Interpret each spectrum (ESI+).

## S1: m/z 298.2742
m/z:55.0550 | intensity:27 | ann:C4H7+ / m/z:57.0707 | intensity:88 | ann:C4H9+ / m/z:67.0549 | intensity:29 | ann:C5H7+ / m/z:69.0706 | intensity:89 | ann:C5H9+ / m/z:71.0863 | intensity:65 | ann:C5H11+ / m/z:81.0706 | intensity:100 | ann:C6H9+ / m/z:83.0862 | intensity:80 | ann:C6H11+ / m/z:85.1017 | intensity:30 | ann:C6H13+ / m/z:95.0861 | intensity:81 | ann:C7H11+ / m/z:97.1017 | intensity:99 | ann:C7H13+ / m/z:107.0860 | intensity:41 | ann:C8H11+ / m/z:109.1017 | intensity:60 | ann:C8H13+ / m/z:111.1173 | intensity:54 | ann:C8H15+ / m/z:113.0966 | intensity:36 | ann:C7H13O+ / m/z:121.1015 | intensity:31 / m/z:123.1172 | intensity:45 / m/z:127.1120 | intensity:28 | ann:C8H15O+ / m/z:133.1015 | intensity:32 | ann:C10H13+ / m/z:135.1171 | intensity:29 / m/z:141.1273 | intensity:62 | ann:C9H17O+ / m/z:147.1169 | intensity:27 | ann:C11H15+ / m/z:161.1325 | intensity:27 | ann:C12H17+
Assignment: Ion formula C18H36NO2+; adduct and structure open.

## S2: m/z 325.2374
m/z:55.0186 | intensity:17 | ann:C3H3O+ / m/z:55.0551 | intensity:14 | ann:C4H7+ / m/z:57.0343 | intensity:18 | ann:C3H5O+ / m/z:57.0707 | intensity:12 | ann:C4H9+ / m/z:67.0549 | intensity:23 | ann:C5H7+ / m/z:81.0705 | intensity:40 | ann:C6H9+ / m/z:85.1018 | intensity:27 | ann:C6H13+ / m/z:93.0704 | intensity:20 | ann:C7H9+ / m/z:95.0860 | intensity:34 | ann:C7H11+ / m/z:97.1016 | intensity:17 | ann:C7H13+ / m/z:107.0861 | intensity:18 | ann:C8H11+ / m/z:109.1017 | intensity:24 | ann:C8H13+ / m/z:113.0966 | intensity:23 | ann:C7H13O+ / m/z:121.1014 | intensity:21 / m/z:123.1173 | intensity:18 / m/z:125.0963 | intensity:100 | ann:C8H13O+ / m/z:135.1170 | intensity:21 / m/z:141.1274 | intensity:57 | ann:C9H17O+ / m/z:155.1067 | intensity:50 | ann:C9H15O2+ / m/z:214.8328 | intensity:27 / m/z:214.8459 | intensity:37 / m/z:223.2058 | intensity:21
Assignment: Ion formula C19H33O4+; adduct and structure open.

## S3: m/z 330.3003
m/z:56.0503 | intensity:17 | ann:C3H6N+ / m/z:57.0707 | intensity:8 | ann:C4H9+ / m/z:58.0659 | intensity:100 | ann:C3H8N+ / m/z:71.0863 | intensity:8 | ann:C5H11+ / m/z:74.0244 | intensity:9 | ann:C2H4NO2+ / m/z:74.0608 | intensity:38 | ann:C3H8NO+ / m/z:84.0450 | intensity:8 | ann:C4H6NO+ / m/z:85.1018 | intensity:5 | ann:C6H13+ / m/z:102.0555 | intensity:79 | ann:C4H8NO2+ / m/z:120.0658 | intensity:8 | ann:C4H10NO3+ / m/z:165.0482 | intensity:2 / m/z:214.8348 | intensity:11 / m/z:214.8480 | intensity:2 / m/z:284.2949 | intensity:20 / m/z:330.3000 | intensity:6 | ann:C19H40NO3+ precursor
Assignment: Likely formula C19H39NO3 ([M+H]+, ion C19H40NO3+). Likely class: Carboxylic acids and derivatives.

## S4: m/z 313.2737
m/z:55.0550 | intensity:8 | ann:C4H7+ / m/z:57.0343 | intensity:28 | ann:C3H5O+ / m/z:57.0707 | intensity:100 | ann:C4H9+ / m/z:67.0550 | intensity:15 | ann:C5H7+ / m/z:69.0706 | intensity:21 | ann:C5H9+ / m/z:71.0863 | intensity:88 | ann:C5H11+ / m/z:81.0705 | intensity:32 | ann:C6H9+ / m/z:83.0862 | intensity:24 | ann:C6H11+ / m/z:85.0654 | intensity:2 / m/z:85.1018 | intensity:53 | ann:C6H13+ / m/z:89.0603 | intensity:8 / m/z:91.0547 | intensity:4 | ann:C7H7+ / m/z:95.0861 | intensity:46 | ann:C7H11+ / m/z:97.1017 | intensity:13 | ann:C7H13+ / m/z:103.0758 | intensity:7 | ann:C5H11O2+ / m/z:109.1016 | intensity:22 | ann:C8H13+ / m/z:111.1174 | intensity:4 | ann:C8H15+ / m/z:123.1171 | intensity:9 / m/z:137.1325 | intensity:3 / m/z:239.2366 | intensity:3 / m/z:257.2479 | intensity:8 / m/z:313.2737 | intensity:33 | ann:C19H37O3+ precursor
Assignment: Ion formula C19H37O3+; adduct and structure open. Likely class: Glycerolipids.

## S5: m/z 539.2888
m/z:57.0707 | intensity:100 | ann:C4H9+ / m/z:67.0549 | intensity:24 | ann:C5H7+ / m/z:69.0343 | intensity:26 | ann:C4H5O+ / m/z:69.0707 | intensity:24 | ann:C5H9+ / m/z:71.0863 | intensity:88 | ann:C5H11+ / m/z:73.0291 | intensity:74 | ann:C3H5O2+ / m/z:81.0342 | intensity:21 | ann:C5H5O+ / m/z:81.0706 | intensity:42 | ann:C6H9+ / m/z:83.0862 | intensity:45 | ann:C6H11+ / m/z:85.0291 | intensity:55 | ann:C4H5O2+ / m/z:85.1018 | intensity:59 | ann:C6H13+ / m/z:95.0861 | intensity:74 | ann:C7H11+ / m/z:97.0290 | intensity:20 | ann:C5H5O2+ / m/z:97.1017 | intensity:24 | ann:C7H13+ / m/z:99.0447 | intensity:29 | ann:C5H7O2+ / m/z:109.0289 | intensity:95 | ann:C6H5O2+ / m/z:109.1016 | intensity:41 | ann:C8H13+ / m/z:111.0445 | intensity:79 | ann:C6H7O2+ / m/z:127.0393 | intensity:68 | ann:C6H7O3+ / m/z:132.9956 | intensity:54 | ann:C4H5O3S+ / m/z:191.0010 | intensity:44 | ann:C6H7O5S+ / m/z:313.2738 | intensity:26
Assignment: Ion formula C25H47O10S+; adduct and structure open. This ion alone may not settle the call.

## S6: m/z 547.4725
m/z:55.0550 | intensity:11 | ann:C4H7+ / m/z:57.0707 | intensity:60 | ann:C4H9+ / m/z:67.0550 | intensity:59 | ann:C5H7+ / m/z:69.0706 | intensity:28 | ann:C5H9+ / m/z:71.0863 | intensity:47 | ann:C5H11+ / m/z:79.0549 | intensity:16 | ann:C6H7+ / m/z:81.0705 | intensity:92 | ann:C6H9+ / m/z:83.0861 | intensity:28 | ann:C6H11+ / m/z:85.1018 | intensity:33 | ann:C6H13+ / m/z:91.0548 | intensity:9 | ann:C7H7+ / m/z:93.0705 | intensity:17 | ann:C7H9+ / m/z:95.0861 | intensity:100 | ann:C7H11+ / m/z:97.1017 | intensity:15 | ann:C7H13+ / m/z:105.0703 | intensity:8 | ann:C8H9+ / m/z:107.0860 | intensity:11 | ann:C8H11+ / m/z:109.1016 | intensity:57 | ann:C8H13+ / m/z:119.0859 | intensity:8 | ann:C9H11+ / m/z:121.1014 | intensity:13 / m/z:123.1171 | intensity:25 / m/z:133.1013 | intensity:10 | ann:C10H13+ / m/z:135.1170 | intensity:13 / m/z:147.1168 | intensity:9 | ann:C11H15+
Assignment: Likely formula C35H64O5 ([M+H-H2O]+, ion C35H63O4+). Likely class: Glycerolipids.

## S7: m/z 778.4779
m/z:55.0550 | intensity:10 | ann:C4H7+ / m/z:67.0550 | intensity:28 | ann:C5H7+ / m/z:69.0706 | intensity:26 | ann:C5H9+ / m/z:81.0705 | intensity:38 | ann:C6H9+ / m/z:83.0862 | intensity:25 | ann:C6H11+ / m/z:93.0705 | intensity:14 | ann:C7H9+ / m/z:95.0861 | intensity:60 | ann:C7H11+ / m/z:97.1017 | intensity:18 | ann:C7H13+ / m/z:107.0859 | intensity:11 | ann:C8H11+ / m/z:109.1016 | intensity:45 | ann:C8H13+ / m/z:121.1014 | intensity:32 / m/z:123.1170 | intensity:15 / m/z:133.1014 | intensity:10 | ann:C10H13+ / m/z:135.1171 | intensity:26 / m/z:147.1172 | intensity:10 | ann:C11H15+ / m/z:149.1326 | intensity:11 | ann:C11H17+ / m/z:191.1794 | intensity:15 / m/z:209.1903 | intensity:13 | ann:C14H25O+ / m/z:235.2055 | intensity:11 / m/z:283.2268 | intensity:100 / m/z:309.2426 | intensity:65 / m/z:517.4258 | intensity:14
Assignment: Head-group and chain ions give sulfoquinovosyldiacylglycerol: SQDG 14:1_16:2, C39H68O12S, [M+NH4]+.

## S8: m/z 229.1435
m/z:51.0526 | intensity:2 / m/z:57.0343 | intensity:9 | ann:C3H5O+ / m/z:67.0550 | intensity:56 | ann:C5H7+ / m/z:71.0497 | intensity:2 / m/z:78.8951 | intensity:2 / m/z:81.0705 | intensity:8 | ann:C6H9+ / m/z:83.0861 | intensity:4 / m/z:91.0548 | intensity:3 / m/z:93.0704 | intensity:3 / m/z:95.0860 | intensity:4 / m/z:109.1016 | intensity:100 | ann:C8H13+ / m/z:119.0857 | intensity:4 / m/z:124.9825 | intensity:2 / m/z:128.0519 | intensity:2 / m/z:137.0961 | intensity:4 | ann:C9H13O+ (loss of C3H8O3) / m/z:141.0004 | intensity:8 / m/z:155.1066 | intensity:12 | ann:C9H15O2+ (loss of C3H6O2) / m/z:173.1174 | intensity:18 | ann:C9H17O3+ (loss of C3H4O) / m/z:210.8523 | intensity:3 / m/z:229.1433 | intensity:18 | ann:C12H21O4+ precursor
Assignment: Likely formula C12H20O4 ([M+H]+, ion C12H21O4+).

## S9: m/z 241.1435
m/z:57.0343 | intensity:52 | ann:C3H5O+ / m/z:57.0707 | intensity:100 | ann:C4H9+ / m/z:67.0549 | intensity:6 | ann:C5H7+ / m/z:69.0707 | intensity:5 | ann:C5H9+ / m/z:71.0135 | intensity:5 | ann:C3H3O2+ / m/z:71.0862 | intensity:85 | ann:C5H11+ / m/z:79.0051 | intensity:4 / m/z:79.0548 | intensity:36 | ann:C6H7+ / m/z:81.0705 | intensity:6 | ann:C6H9+ / m/z:83.0497 | intensity:5 | ann:C5H7O+ / m/z:83.0861 | intensity:28 | ann:C6H11+ / m/z:85.1019 | intensity:46 | ann:C6H13+ / m/z:93.0704 | intensity:69 | ann:C7H9+ / m/z:95.0861 | intensity:14 | ann:C7H11+ / m/z:107.0858 | intensity:7 | ann:C8H11+ / m/z:121.1014 | intensity:69 / m/z:131.0858 | intensity:5 | ann:C10H11+ / m/z:139.1118 | intensity:5 | ann:C9H15O+ / m/z:145.9936 | intensity:3 / m/z:149.0961 | intensity:7 | ann:C10H13O+ (loss of C3H8O3) / m/z:167.1064 | intensity:6 / m/z:241.1436 | intensity:6 | ann:C13H21O4+ precursor
Assignment: Ion formula C13H21O4+; adduct and structure open.

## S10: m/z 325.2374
m/z:55.0186 | intensity:19 | ann:C3H3O+ / m/z:55.0550 | intensity:18 | ann:C4H7+ / m/z:57.0343 | intensity:28 | ann:C3H5O+ / m/z:57.0707 | intensity:19 | ann:C4H9+ / m/z:67.0549 | intensity:28 | ann:C5H7+ / m/z:69.0706 | intensity:20 | ann:C5H9+ / m/z:81.0705 | intensity:73 | ann:C6H9+ / m/z:83.0861 | intensity:17 | ann:C6H11+ / m/z:85.1018 | intensity:50 | ann:C6H13+ / m/z:93.0704 | intensity:22 | ann:C7H9+ / m/z:95.0860 | intensity:48 | ann:C7H11+ / m/z:97.1017 | intensity:26 | ann:C7H13+ / m/z:107.0860 | intensity:25 | ann:C8H11+ / m/z:109.1015 | intensity:28 | ann:C8H13+ / m/z:113.0965 | intensity:33 | ann:C7H13O+ / m/z:121.1014 | intensity:40 / m/z:123.1169 | intensity:23 / m/z:125.0963 | intensity:100 | ann:C8H13O+ / m/z:135.1169 | intensity:30 / m/z:141.1274 | intensity:82 | ann:C9H17O+ / m/z:155.1067 | intensity:79 | ann:C9H15O2+ / m/z:223.2058 | intensity:35
Assignment: Ion formula C19H33O4+; adduct and structure open.

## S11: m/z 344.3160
m/z:56.0503 | intensity:18 | ann:C3H6N+ / m/z:57.0707 | intensity:9 | ann:C4H9+ / m/z:58.0659 | intensity:100 | ann:C3H8N+ / m/z:71.0863 | intensity:8 | ann:C5H11+ / m/z:74.0244 | intensity:9 | ann:C2H4NO2+ / m/z:74.0608 | intensity:36 | ann:C3H8NO+ / m/z:84.0450 | intensity:6 | ann:C4H6NO+ / m/z:85.1018 | intensity:4 | ann:C6H13+ / m/z:102.0555 | intensity:75 | ann:C4H8NO2+ / m/z:120.0659 | intensity:8 | ann:C4H10NO3+ / m/z:165.0484 | intensity:3 / m/z:298.3104 | intensity:17 / m/z:344.3159 | intensity:5 | ann:C20H42NO3+ precursor
Assignment: Likely formula C20H41NO3 ([M+H]+, ion C20H42NO3+). Likely class: Carboxylic acids and derivatives.

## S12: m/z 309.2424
m/z:55.0550 | intensity:19 | ann:C4H7+ / m/z:57.0343 | intensity:31 | ann:C3H5O+ / m/z:67.0550 | intensity:57 | ann:C5H7+ / m/z:69.0706 | intensity:52 | ann:C5H9+ / m/z:79.0549 | intensity:14 | ann:C6H7+ / m/z:81.0706 | intensity:85 | ann:C6H9+ / m/z:83.0862 | intensity:33 | ann:C6H11+ / m/z:93.0705 | intensity:24 | ann:C7H9+ / m/z:95.0861 | intensity:100 | ann:C7H11+ / m/z:97.1018 | intensity:22 | ann:C7H13+ / m/z:107.0860 | intensity:18 | ann:C8H11+ / m/z:109.1016 | intensity:63 | ann:C8H13+ / m/z:121.1015 | intensity:20 / m/z:123.1172 | intensity:32 / m/z:133.1014 | intensity:18 | ann:C10H13+ / m/z:135.1170 | intensity:27 / m/z:147.1169 | intensity:18 | ann:C11H15+ / m/z:174.1278 | intensity:15 / m/z:214.8714 | intensity:21 / m/z:217.1952 | intensity:16 / m/z:235.2057 | intensity:19 / m/z:309.2425 | intensity:48 | ann:C19H33O3+ precursor
Assignment: Ion formula C19H33O3+; adduct and structure open.

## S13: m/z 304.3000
m/z:58.0659 | intensity:15 | ann:C3H8N+ / m/z:91.0549 | intensity:59 | ann:C7H7+ / m/z:92.0582 | intensity:1 / m/z:113.0602 | intensity:3 / m/z:212.2375 | intensity:48 / m/z:213.2407 | intensity:3 / m/z:304.2999 | intensity:100 | ann:C21H38N+ precursor
Assignment: [M]+ of C21H38N: Benzododecinium, CCCCCCCCCCCC[N+](C)(C)Cc1ccccc1, or an isomer much like it. Likely class: Benzene and substituted derivatives.
Chance of each structure for C21H38N [M]+: 96% Benzododecinium, CCCCCCCCCCCC[N+](C)(C)Cc1ccccc1; 4% none of these

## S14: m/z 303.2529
m/z:55.0551 | intensity:6 | ann:C4H7+ / m/z:57.0707 | intensity:100 | ann:C4H9+ / m/z:58.0660 | intensity:21 / m/z:67.0550 | intensity:7 | ann:C5H7+ / m/z:69.0707 | intensity:10 | ann:C5H9+ / m/z:71.0863 | intensity:82 | ann:C5H11+ / m/z:81.0706 | intensity:26 | ann:C6H9+ / m/z:83.0863 | intensity:9 | ann:C6H11+ / m/z:85.1019 | intensity:47 | ann:C6H13+ / m/z:89.0603 | intensity:6 / m/z:91.0548 | intensity:74 | ann:C7H7+ / m/z:95.0862 | intensity:55 | ann:C7H11+ / m/z:97.1020 | intensity:7 | ann:C7H13+ / m/z:109.1018 | intensity:32 | ann:C8H13+ / m/z:123.1174 | intensity:9 / m/z:194.1725 | intensity:5 / m/z:212.2373 | intensity:79 / m/z:221.8615 | intensity:11 / m/z:221.8740 | intensity:18 / m/z:229.2157 | intensity:7 / m/z:236.2851 | intensity:5 / m/z:285.2433 | intensity:9 | ann:C17H33O3+ (loss of H2O)
Assignment: Likely formula C17H34O4 ([M+H]+, ion C17H35O4+).

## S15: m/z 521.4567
m/z:55.0550 | intensity:25 | ann:C4H7+ / m/z:57.0707 | intensity:77 | ann:C4H9+ / m/z:67.0550 | intensity:48 | ann:C5H7+ / m/z:69.0706 | intensity:66 | ann:C5H9+ / m/z:71.0863 | intensity:67 | ann:C5H11+ / m/z:79.0549 | intensity:10 | ann:C6H7+ / m/z:81.0706 | intensity:83 | ann:C6H9+ / m/z:83.0862 | intensity:51 | ann:C6H11+ / m/z:85.1018 | intensity:40 | ann:C6H13+ / m/z:93.0705 | intensity:16 | ann:C7H9+ / m/z:95.0861 | intensity:100 | ann:C7H11+ / m/z:97.1017 | intensity:37 | ann:C7H13+ / m/z:107.0860 | intensity:13 | ann:C8H11+ / m/z:109.1016 | intensity:43 | ann:C8H13+ / m/z:111.1172 | intensity:14 | ann:C8H15+ / m/z:121.1015 | intensity:28 / m/z:123.1171 | intensity:23 / m/z:135.1170 | intensity:22 / m/z:137.1326 | intensity:12 | ann:C10H17+ / m/z:149.1327 | intensity:9 | ann:C11H17+ / m/z:214.7737 | intensity:7 / m/z:447.3477 | intensity:5
Assignment: Likely formula C33H62O5 ([M+H-H2O]+, ion C33H61O4+). Likely class: Glycerolipids.

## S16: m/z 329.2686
m/z:57.0708 | intensity:31 | ann:C4H9+ / m/z:67.0550 | intensity:35 | ann:C5H7+ / m/z:69.0707 | intensity:48 | ann:C5H9+ / m/z:71.0863 | intensity:25 | ann:C5H11+ / m/z:79.0550 | intensity:11 | ann:C6H7+ / m/z:81.0706 | intensity:71 | ann:C6H9+ / m/z:83.0862 | intensity:56 | ann:C6H11+ / m/z:85.1019 | intensity:20 | ann:C6H13+ / m/z:93.0706 | intensity:31 | ann:C7H9+ / m/z:95.0861 | intensity:62 | ann:C7H11+ / m/z:97.0655 | intensity:25 | ann:C6H9O+ / m/z:97.1018 | intensity:44 | ann:C7H13+ / m/z:107.0860 | intensity:31 | ann:C8H11+ / m/z:109.1018 | intensity:37 | ann:C8H13+ / m/z:121.1016 | intensity:100 / m/z:123.1173 | intensity:24 / m/z:129.0186 | intensity:20 / m/z:135.1170 | intensity:81 / m/z:149.1326 | intensity:43 | ann:C11H17+ / m/z:163.1487 | intensity:20 | ann:C12H19+ / m/z:219.2104 | intensity:52 / m/z:311.2584 | intensity:21
Assignment: [M+H]+ of MG 16:1, C19H36O4.

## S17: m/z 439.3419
m/z:55.0550 | intensity:6 | ann:C4H7+ / m/z:57.0707 | intensity:34 | ann:C4H9+ / m/z:59.0499 | intensity:2 / m/z:67.0550 | intensity:70 | ann:C5H7+ / m/z:69.0706 | intensity:10 | ann:C5H9+ / m/z:71.0498 | intensity:3 / m/z:71.0863 | intensity:35 | ann:C5H11+ / m/z:81.0705 | intensity:23 | ann:C6H9+ / m/z:83.0862 | intensity:9 | ann:C6H11+ / m/z:85.1018 | intensity:18 | ann:C6H13+ / m/z:91.0547 | intensity:6 | ann:C7H7+ / m/z:93.0704 | intensity:2 / m/z:95.0861 | intensity:31 | ann:C7H11+ / m/z:97.1016 | intensity:6 | ann:C7H13+ / m/z:109.1016 | intensity:100 | ann:C8H13+ / m/z:111.1172 | intensity:5 | ann:C8H15+ / m/z:119.0858 | intensity:6 | ann:C9H11+ / m/z:123.1170 | intensity:8 / m/z:137.0960 | intensity:2 / m/z:155.1066 | intensity:8 | ann:C9H15O2+ / m/z:173.1174 | intensity:7 | ann:C9H17O3+ / m/z:192.9966 | intensity:2
Assignment: Tentative composition C26H47O5+. May be an in-source fragment.

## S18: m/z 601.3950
m/z:55.0551 | intensity:20 | ann:C4H7+ / m/z:57.0707 | intensity:18 | ann:C4H9+ / m/z:67.0550 | intensity:17 | ann:C5H7+ / m/z:69.0342 | intensity:18 | ann:C4H5O+ / m/z:71.0863 | intensity:26 | ann:C5H11+ / m/z:73.0291 | intensity:20 | ann:C3H5O2+ / m/z:81.0342 | intensity:56 | ann:C5H5O+ / m/z:83.0498 | intensity:100 | ann:C5H7O+ / m/z:95.0861 | intensity:31 | ann:C7H11+ / m/z:97.1017 | intensity:31 | ann:C7H13+ / m/z:107.0859 | intensity:17 | ann:C8H11+ / m/z:109.1016 | intensity:99 | ann:C8H13+ / m/z:111.0445 | intensity:15 | ann:C6H7O2+ / m/z:119.0861 | intensity:15 | ann:C9H11+ / m/z:125.0966 | intensity:21 | ann:C8H13O+ / m/z:129.0550 | intensity:23 | ann:C6H9O3+ / m/z:136.9145 | intensity:15 / m/z:155.1072 | intensity:21 | ann:C9H15O2+ / m/z:173.1173 | intensity:24 | ann:C9H17O3+ / m/z:189.1122 | intensity:17 / m/z:227.1277 | intensity:20 / m/z:285.2427 | intensity:49
Assignment: Ion formula C32H57O10+; adduct and structure open.

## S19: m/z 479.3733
m/z:55.0551 | intensity:12 | ann:C4H7+ / m/z:57.0707 | intensity:66 | ann:C4H9+ / m/z:67.0550 | intensity:66 | ann:C5H7+ / m/z:69.0706 | intensity:36 | ann:C5H9+ / m/z:71.0863 | intensity:48 | ann:C5H11+ / m/z:79.0549 | intensity:27 | ann:C6H7+ / m/z:81.0706 | intensity:100 | ann:C6H9+ / m/z:83.0862 | intensity:26 | ann:C6H11+ / m/z:85.1019 | intensity:34 | ann:C6H13+ / m/z:91.0550 | intensity:12 | ann:C7H7+ / m/z:93.0704 | intensity:45 | ann:C7H9+ / m/z:95.0861 | intensity:62 | ann:C7H11+ / m/z:97.0654 | intensity:10 | ann:C6H9O+ / m/z:107.0860 | intensity:31 | ann:C8H11+ / m/z:109.1016 | intensity:29 | ann:C8H13+ / m/z:117.0704 | intensity:10 | ann:C9H9+ / m/z:121.1016 | intensity:20 / m/z:123.1172 | intensity:21 / m/z:131.0859 | intensity:11 | ann:C10H11+ / m/z:133.1016 | intensity:14 | ann:C10H13+ / m/z:149.1329 | intensity:19 | ann:C11H17+ / m/z:159.1170 | intensity:12 | ann:C12H15+
Assignment: Ion formula C29H51O5+; adduct and structure open.

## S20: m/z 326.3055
m/z:55.0551 | intensity:27 | ann:C4H7+ / m/z:57.0707 | intensity:66 | ann:C4H9+ / m/z:62.0609 | intensity:21 / m/z:67.0549 | intensity:32 | ann:C5H7+ / m/z:69.0706 | intensity:81 | ann:C5H9+ / m/z:71.0863 | intensity:50 | ann:C5H11+ / m/z:81.0706 | intensity:65 | ann:C6H9+ / m/z:83.0862 | intensity:88 | ann:C6H11+ / m/z:85.1019 | intensity:28 | ann:C6H13+ / m/z:95.0861 | intensity:66 | ann:C7H11+ / m/z:97.1017 | intensity:100 | ann:C7H13+ / m/z:109.1017 | intensity:40 | ann:C8H13+ / m/z:111.1173 | intensity:48 | ann:C8H15+ / m/z:113.0965 | intensity:16 | ann:C7H13O+ / m/z:121.1015 | intensity:22 / m/z:123.1172 | intensity:34 / m/z:127.1120 | intensity:14 | ann:C8H15O+ / m/z:135.1169 | intensity:23 / m/z:141.1273 | intensity:29 | ann:C9H17O+ / m/z:147.1173 | intensity:14 / m/z:161.1327 | intensity:15 / m/z:171.0138 | intensity:20
Assignment: Level 3: related to FA 18:1 amide, with +C2H4O (+44.0262 Da). Likely C20H39NO2, observed as [M+H]+. The link is tentative.

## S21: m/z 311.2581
m/z:55.0551 | intensity:42 | ann:C4H7+ / m/z:57.0343 | intensity:43 | ann:C3H5O+ / m/z:57.0707 | intensity:33 | ann:C4H9+ / m/z:67.0550 | intensity:49 | ann:C5H7+ / m/z:69.0706 | intensity:100 | ann:C5H9+ / m/z:71.0863 | intensity:20 | ann:C5H11+ / m/z:79.0549 | intensity:16 | ann:C6H7+ / m/z:81.0706 | intensity:74 | ann:C6H9+ / m/z:83.0862 | intensity:87 | ann:C6H11+ / m/z:93.0705 | intensity:28 | ann:C7H9+ / m/z:95.0861 | intensity:71 | ann:C7H11+ / m/z:97.0654 | intensity:15 | ann:C6H9O+ / m/z:97.1018 | intensity:58 | ann:C7H13+ / m/z:107.0860 | intensity:25 | ann:C8H11+ / m/z:109.1016 | intensity:24 | ann:C8H13+ / m/z:111.1173 | intensity:13 | ann:C8H15+ / m/z:121.1015 | intensity:49 / m/z:123.1171 | intensity:16 / m/z:135.1171 | intensity:37 / m/z:149.1327 | intensity:15 | ann:C11H17+ / m/z:214.7832 | intensity:14 / m/z:311.2581 | intensity:40 | ann:C19H35O3+ precursor
Assignment: Ion formula C19H35O3+; adduct and structure open. Likely class: Glycerolipids.

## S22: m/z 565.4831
m/z:55.0550 | intensity:30 | ann:C4H7+ / m/z:57.0707 | intensity:38 | ann:C4H9+ / m/z:67.0550 | intensity:53 | ann:C5H7+ / m/z:69.0706 | intensity:86 | ann:C5H9+ / m/z:71.0862 | intensity:24 | ann:C5H11+ / m/z:79.0550 | intensity:14 | ann:C6H7+ / m/z:81.0706 | intensity:89 | ann:C6H9+ / m/z:83.0862 | intensity:76 | ann:C6H11+ / m/z:93.0704 | intensity:31 | ann:C7H9+ / m/z:95.0861 | intensity:100 | ann:C7H11+ / m/z:97.1017 | intensity:67 | ann:C7H13+ / m/z:107.0860 | intensity:30 | ann:C8H11+ / m/z:109.1016 | intensity:62 | ann:C8H13+ / m/z:111.0809 | intensity:15 | ann:C7H11O+ / m/z:111.1172 | intensity:26 | ann:C8H15+ / m/z:121.1015 | intensity:72 / m/z:123.1171 | intensity:38 / m/z:135.1170 | intensity:67 / m/z:137.1328 | intensity:20 | ann:C10H17+ / m/z:149.1326 | intensity:26 | ann:C11H17+ / m/z:163.1481 | intensity:21 | ann:C12H19+ / m/z:311.2580 | intensity:31
Assignment: Likely formula C35H64O5 ([M+H]+, ion C35H65O5+). Likely class: Glycerolipids.

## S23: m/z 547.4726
m/z:55.0550 | intensity:21 | ann:C4H7+ / m/z:57.0707 | intensity:49 | ann:C4H9+ / m/z:67.0550 | intensity:57 | ann:C5H7+ / m/z:69.0706 | intensity:42 | ann:C5H9+ / m/z:71.0863 | intensity:40 | ann:C5H11+ / m/z:79.0549 | intensity:14 | ann:C6H7+ / m/z:81.0706 | intensity:89 | ann:C6H9+ / m/z:83.0862 | intensity:43 | ann:C6H11+ / m/z:85.1018 | intensity:26 | ann:C6H13+ / m/z:93.0705 | intensity:23 | ann:C7H9+ / m/z:95.0861 | intensity:100 | ann:C7H11+ / m/z:97.1017 | intensity:28 | ann:C7H13+ / m/z:107.0860 | intensity:16 | ann:C8H11+ / m/z:109.1016 | intensity:55 | ann:C8H13+ / m/z:121.1015 | intensity:27 / m/z:123.1171 | intensity:25 / m/z:133.1014 | intensity:8 | ann:C10H13+ / m/z:135.1170 | intensity:27 / m/z:137.1326 | intensity:9 | ann:C10H17+ / m/z:149.1327 | intensity:9 | ann:C11H17+ / m/z:201.1123 | intensity:11 | ann:C10H17O4+ / m/z:313.2375 | intensity:14
Assignment: Likely formula C35H64O5 ([M+H-H2O]+, ion C35H63O4+). Likely class: Glycerolipids.

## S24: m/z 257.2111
m/z:55.0551 | intensity:6 | ann:C4H7+ / m/z:57.0343 | intensity:37 | ann:C3H5O+ / m/z:57.0707 | intensity:100 | ann:C4H9+ / m/z:67.0550 | intensity:7 | ann:C5H7+ / m/z:71.0862 | intensity:70 | ann:C5H11+ / m/z:71.9038 | intensity:5 / m/z:81.0705 | intensity:20 | ann:C6H9+ / m/z:83.0860 | intensity:18 | ann:C6H11+ / m/z:85.1018 | intensity:31 | ann:C6H13+ / m/z:88.0764 | intensity:13 / m/z:89.0604 | intensity:10 / m/z:95.0861 | intensity:51 | ann:C7H11+ / m/z:97.1016 | intensity:8 | ann:C7H13+ / m/z:102.0919 | intensity:11 / m/z:109.1016 | intensity:31 | ann:C8H13+ / m/z:183.1745 | intensity:9 | ann:C12H23O+ (loss of C3H6O2) / m/z:201.1849 | intensity:13 / m/z:223.0270 | intensity:23 / m/z:257.2115 | intensity:33 | ann:C15H29O3+ precursor
Assignment: C15H30O4, seen as [M+H-H2O]+: MG 12:0.

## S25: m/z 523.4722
m/z:55.0550 | intensity:8 | ann:C4H7+ / m/z:57.0706 | intensity:100 | ann:C4H9+ / m/z:67.0549 | intensity:27 | ann:C5H7+ / m/z:69.0706 | intensity:29 | ann:C5H9+ / m/z:71.0862 | intensity:90 | ann:C5H11+ / m/z:81.0705 | intensity:46 | ann:C6H9+ / m/z:83.0861 | intensity:28 | ann:C6H11+ / m/z:85.0654 | intensity:2 / m/z:85.1018 | intensity:57 | ann:C6H13+ / m/z:95.0860 | intensity:77 | ann:C7H11+ / m/z:96.0894 | intensity:2 / m/z:97.1017 | intensity:18 | ann:C7H13+ / m/z:109.1016 | intensity:39 | ann:C8H13+ / m/z:111.1172 | intensity:6 | ann:C8H15+ / m/z:123.1171 | intensity:15 / m/z:137.1325 | intensity:6 | ann:C10H17+ / m/z:151.1482 | intensity:2 / m/z:211.2056 | intensity:3 / m/z:447.3471 | intensity:4 / m/z:523.4718 | intensity:2 | ann:C33H63O4+ precursor
Assignment: Ion formula C33H63O4+; adduct and structure open. Likely class: Glycerolipids.
